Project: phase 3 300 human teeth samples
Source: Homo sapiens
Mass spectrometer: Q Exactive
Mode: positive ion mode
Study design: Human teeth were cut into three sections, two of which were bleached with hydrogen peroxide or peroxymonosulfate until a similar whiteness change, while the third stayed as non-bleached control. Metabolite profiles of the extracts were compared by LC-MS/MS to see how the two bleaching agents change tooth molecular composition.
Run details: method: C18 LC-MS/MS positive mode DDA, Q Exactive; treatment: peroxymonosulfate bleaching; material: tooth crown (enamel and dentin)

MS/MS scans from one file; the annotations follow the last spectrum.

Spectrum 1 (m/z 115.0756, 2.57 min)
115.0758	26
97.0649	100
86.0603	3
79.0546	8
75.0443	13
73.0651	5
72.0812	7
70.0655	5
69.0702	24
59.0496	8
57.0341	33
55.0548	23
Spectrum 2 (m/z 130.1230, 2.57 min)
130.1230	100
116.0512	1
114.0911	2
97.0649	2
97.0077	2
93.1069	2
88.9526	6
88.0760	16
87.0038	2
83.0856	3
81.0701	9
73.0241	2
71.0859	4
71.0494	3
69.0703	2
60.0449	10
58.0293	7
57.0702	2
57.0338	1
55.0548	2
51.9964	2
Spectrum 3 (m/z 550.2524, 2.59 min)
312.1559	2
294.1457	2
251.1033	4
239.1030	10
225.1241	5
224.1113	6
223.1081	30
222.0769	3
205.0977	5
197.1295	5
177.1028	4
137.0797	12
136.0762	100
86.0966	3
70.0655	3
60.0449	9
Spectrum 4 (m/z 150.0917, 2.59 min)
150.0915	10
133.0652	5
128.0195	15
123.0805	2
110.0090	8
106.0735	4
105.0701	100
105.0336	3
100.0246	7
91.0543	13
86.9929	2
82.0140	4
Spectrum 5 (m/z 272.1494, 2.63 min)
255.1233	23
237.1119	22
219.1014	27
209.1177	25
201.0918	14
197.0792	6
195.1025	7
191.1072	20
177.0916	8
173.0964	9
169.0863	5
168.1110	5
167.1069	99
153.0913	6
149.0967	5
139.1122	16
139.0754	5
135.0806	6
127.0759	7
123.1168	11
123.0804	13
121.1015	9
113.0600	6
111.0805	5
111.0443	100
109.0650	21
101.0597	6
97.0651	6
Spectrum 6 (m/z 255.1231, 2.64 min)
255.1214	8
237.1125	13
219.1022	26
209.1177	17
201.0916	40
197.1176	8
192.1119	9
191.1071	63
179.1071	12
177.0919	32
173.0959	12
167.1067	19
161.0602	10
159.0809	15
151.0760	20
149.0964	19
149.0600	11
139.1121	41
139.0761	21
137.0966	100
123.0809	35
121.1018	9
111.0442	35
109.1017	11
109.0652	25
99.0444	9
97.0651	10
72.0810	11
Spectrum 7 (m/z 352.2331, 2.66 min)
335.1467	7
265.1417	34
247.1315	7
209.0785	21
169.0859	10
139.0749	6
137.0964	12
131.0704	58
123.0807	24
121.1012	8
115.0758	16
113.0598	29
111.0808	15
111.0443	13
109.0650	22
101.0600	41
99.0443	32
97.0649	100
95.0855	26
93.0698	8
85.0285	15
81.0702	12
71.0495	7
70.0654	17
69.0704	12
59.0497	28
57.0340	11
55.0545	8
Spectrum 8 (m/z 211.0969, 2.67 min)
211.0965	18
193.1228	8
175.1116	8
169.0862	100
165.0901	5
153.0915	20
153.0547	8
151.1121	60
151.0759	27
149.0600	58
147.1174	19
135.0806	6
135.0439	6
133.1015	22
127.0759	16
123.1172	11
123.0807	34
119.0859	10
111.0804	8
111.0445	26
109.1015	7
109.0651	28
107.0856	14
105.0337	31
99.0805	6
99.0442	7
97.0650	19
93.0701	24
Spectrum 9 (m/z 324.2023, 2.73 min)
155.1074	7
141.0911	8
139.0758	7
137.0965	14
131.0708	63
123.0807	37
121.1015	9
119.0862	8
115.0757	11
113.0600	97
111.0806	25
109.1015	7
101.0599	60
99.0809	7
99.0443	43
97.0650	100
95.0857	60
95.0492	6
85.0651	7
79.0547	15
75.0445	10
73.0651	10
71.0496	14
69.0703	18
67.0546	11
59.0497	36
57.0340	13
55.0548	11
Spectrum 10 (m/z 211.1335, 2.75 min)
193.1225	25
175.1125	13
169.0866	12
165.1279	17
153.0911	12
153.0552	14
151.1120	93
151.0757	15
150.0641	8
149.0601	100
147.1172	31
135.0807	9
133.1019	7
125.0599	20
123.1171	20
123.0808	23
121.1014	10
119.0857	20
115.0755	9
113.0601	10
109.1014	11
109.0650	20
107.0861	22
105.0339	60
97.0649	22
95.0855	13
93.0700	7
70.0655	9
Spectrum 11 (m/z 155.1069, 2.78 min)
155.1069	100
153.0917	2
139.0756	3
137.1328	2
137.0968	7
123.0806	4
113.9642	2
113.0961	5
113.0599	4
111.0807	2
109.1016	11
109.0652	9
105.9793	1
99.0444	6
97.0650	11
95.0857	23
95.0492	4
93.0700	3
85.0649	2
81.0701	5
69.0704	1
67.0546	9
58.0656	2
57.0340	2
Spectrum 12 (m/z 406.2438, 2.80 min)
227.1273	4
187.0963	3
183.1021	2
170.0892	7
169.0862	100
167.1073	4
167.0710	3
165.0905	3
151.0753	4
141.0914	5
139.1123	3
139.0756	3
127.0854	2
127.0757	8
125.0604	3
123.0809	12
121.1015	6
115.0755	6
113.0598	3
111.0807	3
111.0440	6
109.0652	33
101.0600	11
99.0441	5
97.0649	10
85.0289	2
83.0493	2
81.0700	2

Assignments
1 (115.0756): Ion formula C6H11O2+; adduct and structure open. (p = 1.00).
Assigned peaks: 115.0758 C6H11O2+ precursor | 97.0649 C6H9O+ (H2O lost) | 79.0546 C6H7+ (2 H2O lost) | 75.0443 C3H7O2+ (C3H4 lost) | 73.0651 C4H9O+ (C2H2O lost) | 69.0702 C5H9+ (CH2O2 lost) | 59.0496 C3H7O+ (C3H4O lost) | 57.0341 C3H5O+ (C3H6O lost) | 55.0548 C4H7+ (C2H4O2 lost)
2 (130.1230): C7H16NO+; most likely C7H15NO as [M+H]+. No structure assigned.
Chance of each structure for C7H15NO [M+H]+: N-methylhexanamide, CCCCCC(=O)NC 9% | N,4-dimethylpentanamide, CNC(=O)CCC(C)C (in silico) 4% | other 87%
Assigned peaks: 130.1230 C7H16NO+ precursor | 114.0911 C6H12NO+ (CH4 lost) | 88.0760 C4H10NO+ (C3H6 lost) | 83.0856 C6H11+ (CH5NO lost) | 81.0701 C6H9+ (CH7NO lost) | 71.0859 C5H11+ (C2H5NO lost) | 71.0494 C4H7O+ (C3H9N lost) | 69.0703 C5H9+ (C2H7NO lost) | 60.0449 C2H6NO+ (C5H10 lost) | 58.0293 C2H4NO+ (C5H12 lost) | 57.0702 C4H9+ (C3H7NO lost) | 57.0338 C3H5O+ (C4H11N lost) | 55.0548 C4H7+ (C3H9NO lost)
3 (550.2524): Ion formula C25H36N5O9+; adduct and structure open. (p = 0.99).
Assigned peaks: 239.1030 C11H15N2O4+ | 225.1241 C11H17N2O3+ | 223.1081 C11H15N2O3+ | 205.0977 C11H13N2O2+ | 197.1295 C10H17N2O2+ | 177.1028 C10H13N2O+ | 136.0762 C8H10NO+ | 60.0449 C2H6NO+
4 (150.0917): Ion formula C9H12NO+; adduct and structure open. Class: Benzene and substituted derivatives. (p = 1.00).
Assigned peaks: 150.0915 C9H12NO+ precursor | 133.0652 C9H9O+ (NH3 lost) | 105.0701 C8H9+ (CH3NO lost) | 91.0543 C7H7+ (C2H5NO lost)
5 (272.1494): C13H22NO5+; most likely C13H18O5 as [M+NH4]+. No structure assigned. (p = 0.97).
Assigned peaks: 255.1233 C13H19O5+ (NH3 lost) | 237.1119 C13H17O4+ (H2O + NH3 lost) | 219.1014 C13H15O3+ (2 H2O + NH3 lost) | 209.1177 C12H17O3+ (CH5NO2 lost) | 201.0918 C13H13O2+ (H9NO3 lost) | 195.1025 C11H15O3+ (C2H7NO2 lost) | 191.1072 C12H15O2+ (CH7NO3 lost) | 177.0916 C11H13O2+ (C2H9NO3 lost) | 173.0964 C12H13O+ (CH9NO4 lost) | 169.0863 C9H13O3+ (C4H9NO2 lost) | 167.1069 C10H15O2+ (C3H7NO3 lost) | 153.0913 C9H13O2+ (C4H9NO3 lost) | 149.0967 C10H13O+ (C3H9NO4 lost) | 139.1122 C9H15O+ (C4H7NO4 lost) | 139.0754 C8H11O2+ (C5H11NO3 lost) | 135.0806 C9H11O+ (C4H11NO4 lost) | 127.0759 C7H11O2+ (C6H11NO3 lost) | 123.1168 C9H15+ (C4H7NO5 lost) | 121.1015 C9H13+ (C4H9NO5 lost) | 113.0600 C6H9O2+ (C7H13NO3 lost) | 111.0805 C7H11O+ (C6H11NO4 lost) | 111.0443 C6H7O2+ (C7H15NO3 lost) | 109.0650 C7H9O+ (C6H13NO4 lost) | 101.0597 C5H9O2+ (C8H13NO3 lost) | 97.0651 C6H9O+ (C7H13NO4 lost)
6 (255.1231): Ion formula C13H19O5+; adduct and structure open.
Assigned peaks: 255.1214 C13H19O5+ precursor | 237.1125 C13H17O4+ (H2O lost) | 219.1022 C13H15O3+ (2 H2O lost) | 209.1177 C12H17O3+ (CH2O2 lost) | 201.0916 C13H13O2+ (3 H2O lost) | 197.1176 C11H17O3+ (C2H2O2 lost) | 191.1071 C12H15O2+ (CH2O2 + H2O lost) | 179.1071 C11H15O2+ (C2H4O3 lost) | 177.0919 C11H13O2+ (C2H6O3 lost) | 173.0959 C12H13O+ (CH6O4 lost) | 167.1067 C10H15O2+ (C3H4O3 lost) | 161.0602 C10H9O2+ (C3H10O3 lost) | 159.0809 C11H11O+ (C2H8O4 lost) | 151.0760 C9H11O2+ (C4H8O3 lost) | 149.0964 C10H13O+ (C3H6O4 lost) | 149.0600 C9H9O2+ (C4H10O3 lost) | 139.1121 C9H15O+ (C4H4O4 lost) | 139.0761 C8H11O2+ (C5H8O3 lost) | 137.0966 C9H13O+ (C4H6O4 lost) | 121.1018 C9H13+ (C4H6O5 lost) | 111.0442 C6H7O2+ (C7H12O3 lost) | 109.1017 C8H13+ (C5H6O5 lost) | 109.0652 C7H9O+ (C6H10O4 lost) | 99.0444 C5H7O2+ (C8H12O3 lost) | 97.0651 C6H9O+ (C7H10O4 lost)
7 (352.2331): C16H34NO7+; most likely C16H30O7 as [M+NH4]+. No structure assigned.
Assigned peaks: 169.0859 C9H13O3+ (C7H21NO4 lost) | 139.0749 C8H11O2+ | 137.0964 C9H13O+ | 131.0704 C6H11O3+ | 121.1012 C9H13+ | 115.0758 C6H11O2+ | 113.0598 C6H9O2+ | 111.0808 C7H11O+ | 111.0443 C6H7O2+ | 109.0650 C7H9O+ | 101.0600 C5H9O2+ | 99.0443 C5H7O2+ | 97.0649 C6H9O+ | 95.0855 C7H11+ | 93.0698 C7H9+ | 85.0285 C4H5O2+ | 81.0702 C6H9+ | 71.0495 C4H7O+ | 69.0704 C5H9+ | 59.0497 C3H7O+ | 57.0340 C3H5O+ | 55.0545 C4H7+
8 (211.0969): Ion formula C11H15O4+; adduct and structure open. (p = 0.99).
Assigned peaks: 211.0965 C11H15O4+ precursor | 169.0862 C9H13O3+ (C2H2O lost) | 153.0915 C9H13O2+ (C2H2O2 lost) | 153.0547 C8H9O3+ (C3H6O lost) | 151.0759 C9H11O2+ (C2H4O2 lost) | 149.0600 C9H9O2+ (C2H6O2 lost) | 135.0806 C9H11O+ (C2H4O3 lost) | 135.0439 C8H7O2+ (C3H8O2 lost) | 133.1015 C10H13+ (CH2O4 lost) | 127.0759 C7H11O2+ (C4H4O2 lost) | 123.1172 C9H15+ (C2O4 lost) | 119.0859 C9H11+ (C2H4O4 lost) | 111.0804 C7H11O+ (C4H4O3 lost) | 111.0445 C6H7O2+ (C5H8O2 lost) | 109.1015 C8H13+ (C3H2O4 lost) | 109.0651 C7H9O+ (C4H6O3 lost) | 107.0856 C8H11+ (C3H4O4 lost) | 105.0337 C7H5O+ (C4H10O3 lost) | 99.0805 C6H11O+ (C5H4O3 lost) | 99.0442 C5H7O2+ (C6H8O2 lost) | 97.0650 C6H9O+ (C5H6O3 lost) | 93.0701 C7H9+ (C4H6O4 lost)
9 (324.2023): C14H30NO7+; most likely C14H26O7 as [M+NH4]+. No structure assigned.
Assigned peaks: 155.1074 C9H15O2+ (C5H15NO5 lost) | 141.0911 C8H13O2+ (C6H17NO5 lost) | 139.0758 C8H11O2+ (C6H19NO5 lost) | 137.0965 C9H13O+ (C5H17NO6 lost) | 131.0708 C6H11O3+ (C8H19NO4 lost) | 121.1015 C9H13+ | 119.0862 C9H11+ | 115.0757 C6H11O2+ | 113.0600 C6H9O2+ | 111.0806 C7H11O+ | 109.1015 C8H13+ | 101.0599 C5H9O2+ | 99.0809 C6H11O+ | 99.0443 C5H7O2+ | 97.0650 C6H9O+ | 95.0857 C7H11+ | 95.0492 C6H7O+ | 85.0651 C5H9O+ | 79.0547 C6H7+ | 75.0445 C3H7O2+ | 73.0651 C4H9O+ | 71.0496 C4H7O+ | 69.0703 C5H9+ | 67.0546 C5H7+ | 59.0497 C3H7O+ | 57.0340 C3H5O+ | 55.0548 C4H7+
10 (211.1335): Ion formula C12H19O3+; adduct and structure open.
Assigned peaks: 193.1225 C12H17O2+ (H2O lost) | 175.1125 C12H15O+ (2 H2O lost) | 169.0866 C9H13O3+ (C3H6 lost) | 165.1279 C11H17O+ (CH2O2 lost) | 153.0911 C9H13O2+ (C3H6O lost) | 153.0552 C8H9O3+ (C4H10 lost) | 151.1120 C10H15O+ (C2H4O2 lost) | 151.0757 C9H11O2+ (C3H8O lost) | 149.0601 C9H9O2+ (C3H10O lost) | 147.1172 C11H15+ (CH2O2 + H2O lost) | 135.0807 C9H11O+ (C3H8O2 lost) | 133.1019 C10H13+ (C2H6O3 lost) | 125.0599 C7H9O2+ (C5H10O lost) | 123.1171 C9H15+ (C3H4O3 lost) | 121.1014 C9H13+ (C3H6O3 lost) | 119.0857 C9H11+ (C3H8O3 lost) | 115.0755 C6H11O2+ (C6H8O lost) | 113.0601 C6H9O2+ (C6H10O lost) | 109.1014 C8H13+ (C4H6O3 lost) | 109.0650 C7H9O+ (C5H10O2 lost) | 107.0861 C8H11+ (C4H8O3 lost) | 105.0339 C7H5O+ (C5H14O2 lost) | 97.0649 C6H9O+ (C6H10O2 lost) | 95.0855 C7H11+ (C5H8O3 lost) | 93.0700 C7H9+ (C5H10O3 lost)
11 (155.1069): Ion formula C9H15O2+; adduct and structure open. (p = 1.00).
Assigned peaks: 155.1069 C9H15O2+ precursor | 139.0756 C8H11O2+ (CH4 lost) | 137.0968 C9H13O+ (H2O lost) | 113.0961 C7H13O+ (C2H2O lost) | 113.0599 C6H9O2+ (C3H6 lost) | 111.0807 C7H11O+ (C2H4O lost) | 109.1016 C8H13+ (CH2O2 lost) | 109.0652 C7H9O+ (C2H6O lost) | 99.0444 C5H7O2+ (C4H8 lost) | 97.0650 C6H9O+ (C3H6O lost) | 95.0857 C7H11+ (C2H4O2 lost) | 95.0492 C6H7O+ (C3H8O lost) | 93.0700 C7H9+ (C2H6O2 lost) | 85.0649 C5H9O+ (C4H6O lost) | 81.0701 C6H9+ (C3H6O2 lost) | 69.0704 C5H9+ (C4H6O2 lost) | 67.0546 C5H7+ (C4H8O2 lost) | 57.0340 C3H5O+ (C6H10O lost)
12 (406.2438): C19H36NO8+; most likely C19H32O8 as [M+NH4]+. No structure assigned.
Assigned peaks: 169.0862 C9H13O3+ | 141.0914 C8H13O2+ | 127.0757 C7H11O2+ | 121.1015 C9H13+ | 115.0755 C6H11O2+ | 111.0440 C6H7O2+ | 109.0652 C7H9O+ | 101.0600 C5H9O2+ | 99.0441 C5H7O2+ | 97.0649 C6H9O+
